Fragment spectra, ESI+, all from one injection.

{"spectrum": 1, "precursor_mz": 291.1300, "charge_state": "1+", "peaks": [[70.0655, 100, "C4H8N+"], [291.1299, 87, "C10H19N4O6+ (precursor)"], [116.0707, 69, "C5H10NO2+ (loss of C5H9N3O4)"], [176.0670, 27, "C5H10N3O4+ (loss of C5H9NO2)"], [115.0869, 24, "C5H11N2O+ (loss of C5H8N2O5)"], [268.8910, 22], [88.0393, 21, "C3H6NO2+"], [133.0973, 20, "C5H13N2O2+ (loss of C5H6N2O4)"], [158.0921, 20], [159.0763, 19, "C6H11N2O3+ (loss of C4H8N2O3)"]]}
Level 3: C10H18N4O6 | [M+H]+ | Argininosuccinic acid or isomer | N=C(NCCCC(N)C(=O)O)NC(CC(=O)O)C(=O)O. It comes off at 0.3 min.

{"spectrum": 2, "precursor_mz": 252.0535, "charge_state": "1+", "peaks": [[206.0483, 100, "C7H12NO4S+ (loss of CH2O2)"], [120.0656, 42, "C4H10NO3+ (loss of C4H4O3S)"], [148.0604, 27, "C5H10NO4+ (loss of C3H4O2S)"], [252.0536, 17, "C8H14NO6S+ (precursor)"], [60.0449, 13, "C2H6NO+ (loss of C6H8O5S)"], [178.0535, 9, "C6H12NO3S+ (loss of C2H2O3)"], [122.0270, 8, "C3H8NO2S+ (loss of C5H6O4)"], [100.0215, 7, "C4H6NS+ (loss of C4H8O6)"], [104.0528, 6, "C4H10NS+ (loss of C4H4O6)"], [142.0324, 5, "C6H8NOS+ (loss of C2H6O5)"]]}
Composition C8H14NO6S+; not identified further. Confidence 0.99. It comes off at 0.3 min.

{"spectrum": 3, "precursor_mz": 218.1500, "charge_state": "1+", "peaks": [[84.0809, 100, "C5H10N+ (loss of C4H10N2O3)"], [129.1022, 44, "C6H13N2O+ (loss of C3H7NO2)"], [147.1129, 35, "C6H15N2O2+ (loss of C3H5NO)"], [130.0864, 28, "C6H12NO2+ (loss of C3H8N2O)"], [72.0811, 25], [85.0285, 23], [218.1523, 20, "C9H20N3O3+ (precursor)"], [201.1232, 15, "C9H17N2O3+ (loss of NH3)"], [70.0655, 13], [130.0499, 13, "C5H8NO3+ (loss of C4H12N2)"]]}
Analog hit: H-Lys-Leu-OH | CC(C)CC(NC(=O)C(N)CCCCN)C(=O)O | [M+H]+ | delta -42.0470 | -C3H6. So [M+H]+ of C9H19N3O3. The scaffold is a hypothesis. It comes off at 0.3 min.

{"spectrum": 4, "precursor_mz": 244.1654, "charge_state": "1+", "peaks": [[112.0506, 100, "C4H6N3O+ (loss of C7H16O2)"], [70.0655, 89, "C4H8N+ (loss of C7H14N2O3)"], [244.1656, 32, "C11H22N3O3+ (precursor)"], [84.0809, 31, "C5H10N+ (loss of C6H12N2O3)"], [129.1023, 23, "C6H13N2O+ (loss of C5H9NO2)"], [147.1129, 22, "C6H15N2O2+ (loss of C5H7NO)"], [130.0864, 14, "C6H12NO2+ (loss of C5H10N2O)"], [101.1074, 8, "C5H13N2+ (loss of C6H9NO3)"], [226.1550, 8, "C11H20N3O2+ (loss of H2O)"], [86.0966, 6, "C5H12N+ (loss of C6H10N2O3)"]]}
Composition C11H22N3O3+; not identified further. Class: Carboxylic acids and derivatives. Confidence 1.00. It comes off at 0.4 min.

{"spectrum": 5, "precursor_mz": 371.0577, "charge_state": "1+", "peaks": [[250.0382, 100, "C8H12NO6S+ (loss of C3H7NO2S)"], [204.0329, 63, "C7H10NO4S+ (loss of C4H9NO4S)"], [151.9837, 56, "C3H6NO2S2+"], [371.0584, 45, "C11H19N2O8S2+ (precursor)"], [136.0618, 40], [272.9691, 31], [252.0534, 27, "C8H14NO6S+ (loss of C3H5NO2S)"], [120.0114, 25, "C3H6NO2S+"], [74.0240, 24, "C2H4NO2+"], [148.0604, 23, "C5H10NO4+"]]}
C11H19N2O8S2+; most likely C11H18N2O8S2 as [M+H]+. No structure assigned. Class: Carboxylic acids and derivatives. Confidence 0.96. It comes off at 0.3 min.

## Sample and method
Source: Mus musculus
MS platform: Q Exactive
Preparation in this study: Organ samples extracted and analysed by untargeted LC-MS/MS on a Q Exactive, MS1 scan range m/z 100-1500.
Sex: female
Data set: ABX 3D Mouse Plates 22-28
Keywords: 3DMouse
Repository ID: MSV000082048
